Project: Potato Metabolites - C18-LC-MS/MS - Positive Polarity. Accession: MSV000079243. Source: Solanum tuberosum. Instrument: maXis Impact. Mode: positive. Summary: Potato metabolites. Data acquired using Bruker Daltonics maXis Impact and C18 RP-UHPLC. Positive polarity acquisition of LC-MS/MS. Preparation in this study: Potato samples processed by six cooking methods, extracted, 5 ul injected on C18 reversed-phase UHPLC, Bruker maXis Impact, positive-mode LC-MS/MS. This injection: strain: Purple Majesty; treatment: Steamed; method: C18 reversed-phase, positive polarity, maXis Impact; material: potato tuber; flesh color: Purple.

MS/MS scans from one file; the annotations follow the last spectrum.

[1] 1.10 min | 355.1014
big peaks, > 50 %	163.039 [C9H7O3+]
mid-size peaks, 15–50 %	135.043 [C8H7O2+], 145.026
small peaks, ≤ 15 %	101.107, 111.044 [C6H7O2+], 117.033 [C8H5O+], 119.051, 136.054, 136.074, 139.038 [C7H7O3+], 146.027, 164.044, 165.043, 178.079, 191.000, 200.077, 212.137, 224.077
[2] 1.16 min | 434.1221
big peaks, > 50 %	127.039 [C6H7O3+], 162.022 [C5H8NO3S+], 179.048, 233.059
mid-size peaks, 15–50 %	116.015 [C4H6NOS+], 130.050 [C5H8NO3+], 144.012 [C5H6NO2S+], 170.027 [C7H8NO2S+], 187.053, 308.086 [C13H14N3O6+]
small peaks, ≤ 15 %	129.067, 142.031 [C6H8NOS+], 159.011 [C6H7O3S+], 159.111, 181.046 [C4H9N2O6+], 188.056, 291.065 [C10H15N2O6S+], 359.089 [C14H19N2O7S+ (loss of C2H5NO2)]
[3] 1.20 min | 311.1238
big peaks, > 50 %	136.075 [C8H10NO+], 165.053 [C9H9O3+]
mid-size peaks, 15–50 %	119.049 [C8H7O+], 123.043 [C7H7O2+], 147.043 [C9H7O2+], 202.086 [C12H12NO2+]
small peaks, ≤ 15 %	84.045 [C4H6NO+], 91.055 [C7H7+], 95.049 [C6H7O+], 120.053, 121.065, 124.046, 130.049 [C5H8NO3+], 137.075, 166.058, 182.078, 248.091 [C13H14NO4+ (loss of CH5NO2)], 294.097 [C14H16NO6+ (loss of NH3)]

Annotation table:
1 (355.1014): Composition C16H19O9+; not identified further.
2 (434.1221): C16H24N3O9S+; most likely C16H23N3O9S as [M+H]+. No structure assigned. Likely class: Carboxylic acids and derivatives.
3 (311.1238): Tentative: Glutamyltyrosine (C14H18N2O6, [M+H]+), NC(CCC(=O)NC(Cc1ccc(O)cc1)C(=O)O)C(=O)O, or a close isomer. Compound class: Organic acids and derivatives / Carboxylic acids and derivatives.
